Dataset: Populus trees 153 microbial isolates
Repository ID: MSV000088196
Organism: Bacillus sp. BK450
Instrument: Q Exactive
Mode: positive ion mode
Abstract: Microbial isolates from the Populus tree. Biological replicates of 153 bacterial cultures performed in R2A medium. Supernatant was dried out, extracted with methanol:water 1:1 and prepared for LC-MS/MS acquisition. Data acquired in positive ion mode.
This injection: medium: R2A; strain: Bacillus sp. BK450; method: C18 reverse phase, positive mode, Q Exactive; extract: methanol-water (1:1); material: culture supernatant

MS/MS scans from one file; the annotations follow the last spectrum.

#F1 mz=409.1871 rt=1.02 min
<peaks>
245.1133 35
235.1080 135 C12H15N2O3+
205.0974 315 C11H13N2O2+
189.0741 73
188.0707 1000 C11H10NO2+
156.0770 80 C6H10N3O2+
146.0602 70 C9H8NO+
129.1023 49
</peaks>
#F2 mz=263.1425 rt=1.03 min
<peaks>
263.1400 253 precursor
227.1388 39
217.1370 93 C10H21N2OS+
215.1395 54 C10H19N2O3+
213.0869 30
198.1320 34
196.0797 30
195.0766 46
177.1025 45 C10H13N2O+
169.1338 114 C9H17N2O+
168.0849 46
167.0816 104 C8H11N2O2+
166.0863 73 C9H12NO2+
151.0618 31
150.0585 1000 C5H12NO2S+
133.1052 60 C7H17S+
133.0319 106 C5H9O2S+
132.1021 73 C6H14NO2+
130.0499 35
129.1022 74
120.0809 64
110.0713 43
104.0529 91 C4H10NS+
</peaks>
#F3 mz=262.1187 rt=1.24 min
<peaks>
262.1188 165 precursor
246.0960 91
245.0924 1000 C13H13N2O3+
244.1184 81
243.1343 47
216.1134 67 C12H14N3O+
203.0816 280 C11H11N2O2+
198.1127 75
197.1286 111
175.0868 57 C10H11N2O+
170.0602 62 C11H8NO+
167.0817 45 C8H11N2O2+
159.0919 160 C10H11N2+
150.0585 99
144.0809 138 C10H10N+
133.1053 48
132.1020 357
132.0810 46 C9H10N+
130.0653 58 C9H8N+
130.0500 67 C5H8NO3+
120.0809 33
</peaks>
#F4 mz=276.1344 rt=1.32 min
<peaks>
260.1115 84
259.1080 1000 C14H15N2O3+
232.1166 64
231.1131 726 C13H15N2O2+
211.9408 119
211.9310 48
193.9302 138
186.0916 56 C12H12NO+
138.0550 36
129.1022 40
120.0809 448
113.9638 60
</peaks>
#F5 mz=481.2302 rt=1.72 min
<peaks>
481.2295 236 precursor
417.2136 91 C21H29N4O5+
368.1453 233 C16H22N3O7+
350.1339 57 C16H20N3O6+
318.1666 55 C13H24N3O6+
300.1557 432 C13H22N3O5+
283.1292 98 C13H19N2O5+
272.1607 301 C12H22N3O4+
269.1615 59 C12H21N4O3+
254.1502 193 C12H20N3O3+
253.1186 214 C12H17N2O4+
230.1225 57
229.1186 1000 C10H17N2O4+
211.1079 57 C10H15N2O3+
187.0715 311 C7H11N2O4+
183.1131 80 C9H15N2O2+
182.0814 626 C9H12NO3+
171.0767 54 C7H11N2O3+
166.0865 68 C9H12NO2+
165.0545 59 C9H9O3+
159.0766 188 C6H11N2O3+
156.0769 62 C6H10N3O2+
136.0758 172 C8H10NO+
131.1181 140 C6H15N2O+
129.1024 216
120.0808 98
110.0714 148 C5H8N3+
102.0551 67 C4H8NO2+
</peaks>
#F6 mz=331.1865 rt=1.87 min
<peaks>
331.1866 71 precursor
313.1761 201 C15H25N2O5+
313.0977 36
295.1654 34
268.1740 49
267.1706 495 C14H23N2O3+
211.1441 77 C11H19N2O2+
201.1235 84 C9H17N2O3+
199.1080 46 C9H15N2O3+
185.1286 83 C9H17N2O2+
184.1527 43
183.1494 176 C10H19N2O+
173.1286 143 C8H17N2O2+
172.0969 457 C8H14NO3+
171.1129 205 C8H15N2O2+
155.0896 50
154.0864 1000 C8H12NO2+
147.1128 32
143.1180 55 C7H15N2O+
132.1021 57 C6H14NO2+
130.0863 50 C6H12NO2+
129.1023 168
126.0915 58 C7H12NO+
120.0809 104
116.0707 43 C5H10NO2+
110.0713 34
</peaks>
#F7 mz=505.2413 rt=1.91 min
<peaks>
505.2415 132 precursor
487.2288 62 C23H31N6O6+
448.2192 67 C21H30N5O6+
340.1618 182 C14H22N5O5+
334.1399 63 C16H20N3O5+
333.1559 135 C16H21N4O4+
323.1354 80 C14H19N4O5+
310.1757 65 C15H24N3O4+
283.1403 171 C12H19N4O4+
265.1297 102 C12H17N4O3+
255.1454 55 C11H19N4O3+
226.1189 165 C10H16N3O3+
223.1080 46 C11H15N2O3+
172.1082 85 C7H14N3O2+
171.0764 55 C7H11N2O3+
166.0865 276 C9H12NO2+
156.0771 49 C6H10N3O2+
155.0816 312 C7H11N2O2+
148.0606 54 C5H10NO4+
136.0759 56 C8H10NO+
130.0863 45 C6H12NO2+
129.1023 196
127.0867 393 C6H11N2O+
120.0809 197
116.0707 91 C5H10NO2+
110.0714 70 C5H8N3+
102.0550 47 C4H8NO2+
101.0711 1000 C4H9N2O+
</peaks>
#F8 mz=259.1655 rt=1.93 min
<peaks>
259.1654 1000 precursor
242.1386 29
241.1549 73 C12H21N2O3+
196.1329 31 C11H18NO2+
195.9683 24
195.1492 40 C11H19N2O+
172.9523 44
168.1385 43 C10H18NO+
147.1129 227 C6H15N2O2+
130.0863 279 C6H12NO2+
129.1023 761
120.0808 53
110.0713 28
101.1074 78 C5H13N2+
</peaks>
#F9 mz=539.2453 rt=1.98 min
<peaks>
539.2466 31 precursor
521.2343 69 C22H37N2O12+
521.1708 36
504.2274 96
503.2241 639 C22H35N2O11+
359.1814 36
342.1745 61
341.1711 609 C16H25N2O6+
323.1604 65
297.0534 35
293.1497 60 C15H21N2O4+
258.1535 70
257.1498 1000 C12H21N2O4+
224.0923 43 C11H14NO4+
215.1393 517 C10H19N2O3+
211.1443 32
196.0970 76 C10H14NO3+
129.1023 45
120.0809 40
112.0758 350 C6H10NO+
</peaks>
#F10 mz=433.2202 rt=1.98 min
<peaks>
433.2199 1000 precursor
287.1549 33
286.1513 562 C11H20N5O4+
268.1407 111 C11H18N5O3+
251.1141 56 C11H15N4O3+
240.1457 31 C10H18N5O2+
209.0923 47 C10H13N2O3+
166.0864 61 C9H12NO2+
129.1023 22
120.0809 33
112.0870 17
</peaks>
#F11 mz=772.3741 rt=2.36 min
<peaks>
772.3721 170 precursor
625.3207 81
597.3272 40
512.2355 88
483.2451 41
450.2720 36
415.1826 105
400.2279 37
399.2243 97
397.1728 34
387.1875 62
359.2008 91
358.1976 1000
352.1507 34
342.1304 48
340.1872 45
302.0985 65 C11H16N3O7+
286.1399 131 C12H20N3O5+
261.1447 155 C11H21N2O5+
245.0773 66 C9H13N2O6+
229.1549 73 C11H21N2O3+
227.1031 39
212.1484 32
211.1443 458 C11H19N2O2+
183.1494 235 C10H19N2O+
148.0605 31
129.1022 31
</peaks>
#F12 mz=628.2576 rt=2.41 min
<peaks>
585.3704 62
530.2810 121 C23H40N5O9+
428.1422 153 C14H27N3O10P+
331.1696 106
330.1661 1000 C14H24N3O6+
329.1824 132 C14H25N4O5+
272.1607 258 C12H22N3O4+
254.1501 95 C12H20N3O3+
245.1133 65 C10H17N2O5+
245.0772 146 C9H13N2O6+
226.1550 78 C11H20N3O2+
217.0820 233 C8H13N2O5+
215.1391 70 C10H19N2O3+
213.1236 53 C10H17N2O3+
201.1235 446 C9H17N2O3+
197.1283 117 C10H17N2O2+
173.1285 289 C8H17N2O2+
171.0764 103 C7H11N2O3+
169.1337 90 C9H17N2O+
156.0770 55 C6H10N3O2+
155.0815 105 C7H11N2O2+
143.0816 55 C6H11N2O2+
136.0757 100
129.1023 247
127.0866 90 C6H11N2O+
120.0809 70
116.0707 57 C5H10NO2+
110.0713 110 C5H8N3+
</peaks>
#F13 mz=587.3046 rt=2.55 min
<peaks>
426.2718 89
418.2013 134
417.1985 1000 C17H29N4O8+
341.1826 68 C15H25N4O5+
305.1500 143
304.1509 53 C12H22N3O6+
284.1609 453 C13H22N3O4+
263.1391 65 C14H19N2O3+
256.1661 156 C12H22N3O3+
247.1290 145 C10H19N2O5+
245.1142 80
229.1189 76
227.1756 52 C12H23N2O2+
211.1441 53 C11H19N2O2+
201.1234 60 C9H17N2O3+
199.1810 72 C11H23N2O+
197.1284 89 C10H17N2O2+
188.1033 63 C7H14N3O3+
171.1130 53 C8H15N2O2+
171.0766 413 C7H11N2O3+
148.0604 52 C5H10NO4+
143.1179 61 C7H15N2O+
136.0757 61 C8H10NO+
129.1024 280
120.0809 97
116.0707 58 C5H10NO2+
112.0758 109 C6H10NO+
110.0714 92 C5H8N3+
</peaks>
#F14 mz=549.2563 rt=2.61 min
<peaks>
345.1855 98
344.1820 862 C15H26N3O6+
326.1707 30
303.1343 228 C16H19N2O4+
247.1292 173 C10H19N2O5+
198.1321 74
197.1286 1000 C10H17N2O2+
178.0865 42 C10H12NO2+
170.1370 34
169.1337 748 C9H17N2O+
148.0606 37
136.0759 55 C8H10NO+
129.1023 44
</peaks>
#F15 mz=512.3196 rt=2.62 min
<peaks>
512.3195 1000 precursor
495.2928 6 C23H39N6O6+
494.3082 7 C23H40N7O5+
470.2998 6
399.2358 11 C17H31N6O5+
338.2079 11 C17H28N3O4+
310.2120 5
288.2027 6 C12H26N5O3+
271.1767 66 C12H23N4O3+
268.1408 16 C11H18N5O3+
228.1707 5
197.1284 7 C10H17N2O2+
185.0922 10 C8H13N2O3+
175.1191 144 C6H15N4O2+
158.0926 44 C6H12N3O2+
157.0973 6 C7H13N2O2+
156.1134 17 C7H14N3O+
156.0768 7 C6H10N3O2+
148.0604 5
136.0758 7 C8H10NO+
129.1024 14
120.0808 22
116.0708 17 C5H10NO2+
115.0868 13 C5H11N2O+
112.0870 10 C5H10N3+
110.0714 9 C5H8N3+
</peaks>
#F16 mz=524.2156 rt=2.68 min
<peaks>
337.1592 103
336.1557 1000 C16H22N3O5+
223.1081 96 C11H15N2O3+
213.1236 34
171.0766 449 C7H11N2O3+
166.0864 55 C9H12NO2+
161.0745 32
143.0816 96 C6H11N2O2+
129.1023 47
120.0809 74
113.0710 51 C5H9N2O+
</peaks>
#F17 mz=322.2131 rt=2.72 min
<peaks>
322.2128 1000 precursor
305.1608 24
276.2072 43 C16H26N3O+
192.0768 18 C9H10N3O2+
190.0974 17
176.1181 33 C10H14N3+
175.1192 41
166.0863 37 C9H12NO2+
162.0914 48 C10H12NO+
159.1211 84
158.1178 447 C8H16NO2+
156.0768 16
137.0791 19
136.0758 136 C8H10NO+
132.1020 51 C6H14NO2+
130.1228 13
130.0864 42 C6H12NO2+
130.0499 55 C5H8NO3+
129.1023 41
120.0809 87
116.0706 28 C5H10NO2+
112.1122 45 C7H14N+
112.0757 23 C6H10NO+
110.0713 26 C5H8N3+
109.0761 63 C6H9N2+
102.0552 32 C4H8NO2+
</peaks>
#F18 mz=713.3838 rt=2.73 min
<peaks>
544.2805 71
543.2775 498
412.2193 116 C18H30N5O6+
384.2244 184
373.2084 68 C16H29N4O6+
303.1747 77
302.1712 1000 C13H24N3O5+
299.1353 93 C12H19N4O5+
242.1137 222 C10H16N3O4+
188.1031 57 C7H14N3O3+
171.0765 169 C7H11N2O3+
</peaks>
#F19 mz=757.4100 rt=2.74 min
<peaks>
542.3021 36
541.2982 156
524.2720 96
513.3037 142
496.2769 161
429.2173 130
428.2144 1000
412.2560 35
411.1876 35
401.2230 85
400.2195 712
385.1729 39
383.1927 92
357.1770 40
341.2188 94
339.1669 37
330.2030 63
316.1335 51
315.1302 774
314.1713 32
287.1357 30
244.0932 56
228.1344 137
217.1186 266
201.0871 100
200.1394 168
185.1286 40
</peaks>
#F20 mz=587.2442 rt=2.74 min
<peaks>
569.2332 37
552.2272 109
551.2239 596 C26H35N2O11+
425.1921 30
407.1809 31
390.1742 71
389.1711 659 C20H25N2O6+
371.1604 85
341.1499 109
306.1533 91
305.1499 1000 C16H21N2O4+
287.1396 39
264.1430 43
263.1393 541 C14H19N2O3+
259.1442 39
245.1134 40 C10H17N2O5+
244.0971 67 C14H14NO3+
224.0921 56 C11H14NO4+
196.0970 67 C10H14NO3+
129.1023 73
127.0390 30
116.0708 32
112.0758 568 C6H10NO+
</peaks>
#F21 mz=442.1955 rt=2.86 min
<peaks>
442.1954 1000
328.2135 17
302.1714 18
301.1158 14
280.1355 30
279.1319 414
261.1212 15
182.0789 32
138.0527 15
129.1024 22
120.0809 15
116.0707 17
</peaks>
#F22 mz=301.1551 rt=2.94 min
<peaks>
301.1548 408 precursor
273.1599 66 C16H21N2O2+
259.1445 38
255.1704 36
255.1496 32
253.1551 44
213.0657 32
188.0708 73 C11H10NO2+
170.0602 335 C11H8NO+
160.0760 38
158.1178 99 C8H16NO2+
145.0841 67
144.0809 1000 C10H10N+
130.0864 104 C6H12NO2+
130.0652 426 C9H8N+
129.1023 40
116.0707 260 C5H10NO2+
</peaks>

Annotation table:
F1 (409.1871): The ion is C22H25N4O4+. Class: Carboxylic acids and derivatives.
F2 (263.1425): The ion is C11H23N2O3S+. Class: Carboxylic acids and derivatives.
F3 (262.1187): C13H16N3O3+; most likely C13H15N3O3 as [M+H]+. No structure assigned.
Chance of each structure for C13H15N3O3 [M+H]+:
Trp-gly, NC(Cc1c[nH]c2ccccc12)C(=O)NCC(=O)O, p=0.20
none of these, p=0.80
F4 (276.1344): The ion is C14H18N3O3+. Class: Carboxylic acids and derivatives.
Chance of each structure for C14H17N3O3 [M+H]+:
Cyclo(S-Phe-S-Gln), NC(=O)CCC1NC(=O)C(Cc2ccccc2)NC1=O, p=0.30
none of these, p=0.70
F5 (481.2302): C22H33N4O8+; most likely C22H32N4O8 as [M+H]+. No structure assigned. Class: Polypeptides.
F6 (331.1865): C15H27N2O6+; most likely C15H26N2O6 as [M+H]+. No structure assigned. Class: Carboxylic acids and derivatives.
F7 (505.2413): C23H33N6O7+; most likely C23H32N6O7 as [M+H]+. No structure assigned. Class: Polypeptides.
F8 (259.1655): C12H23N2O4+; most likely C12H22N2O4 as [M+H]+. No structure assigned. Class: Carboxylic acids and derivatives.
F9 (539.2453): C22H39N2O13+; most likely C22H38N2O13 as [M+H]+. No structure assigned.
F10 (433.2202): C20H29N6O5+; most likely C20H28N6O5 as [M+H]+. No structure assigned. Class: Polypeptides.
Chance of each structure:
N=C(N)NCCCC(NC(=O)C1CCC(=O)N1)C(=O)NC(Cc1ccccc1)C(=O)O as [M+H]+ (in silico), p=0.14
Glu-Arg-Phe, NC(N)=NCCCC(NC(=O)C(N)CCC(=O)O)C(=O)NC(Cc1ccccc1)C(=O)O as [M+H-H2O]+, p=0.04
none of these, p=0.82
F11 (772.3741): C33H54N7O14+; most likely C33H53N7O14 as [M+H]+. No structure assigned. Class: Polypeptides.
F12 (628.2576): C23H43N5O13P+; most likely C23H42N5O13P as [M+H]+. No structure assigned.
F13 (587.3046): C25H43N6O10+; most likely C25H42N6O10 as [M+H]+. No structure assigned. Class: Carboxylic acids and derivatives.
F14 (549.2563): C26H37N4O9+; most likely C26H36N4O9 as [M+H]+. No structure assigned. Class: Polypeptides.
F15 (512.3196): C23H42N7O6+; most likely C23H41N7O6 as [M+H]+. No structure assigned. Class: Polypeptides.
F16 (524.2156): C23H34N5O7S+; most likely C23H33N5O7S as [M+H]+. No structure assigned. Class: Carboxylic acids and derivatives.
Chance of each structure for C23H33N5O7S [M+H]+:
CSCCC(NC(=O)CN)C(=O)N1CC(O)CC1C(=O)NCC(=O)NC(Cc1ccccc1)C(=O)O (in silico), p=0.17
none of these, p=0.83
F17 (322.2131): The ion is C17H28N3O3+. Class: Carboxylic acids and derivatives.
F18 (713.3838): The ion is C34H54N6NaO9+. This ion alone may not settle the call.
F19 (757.4100): No annotation.
F20 (587.2442): C26H39N2O13+; most likely C26H38N2O13 as [M+H]+. No structure assigned.
F21 (442.1955): Unknown.
F22 (301.1551): The ion is C17H21N2O3+.
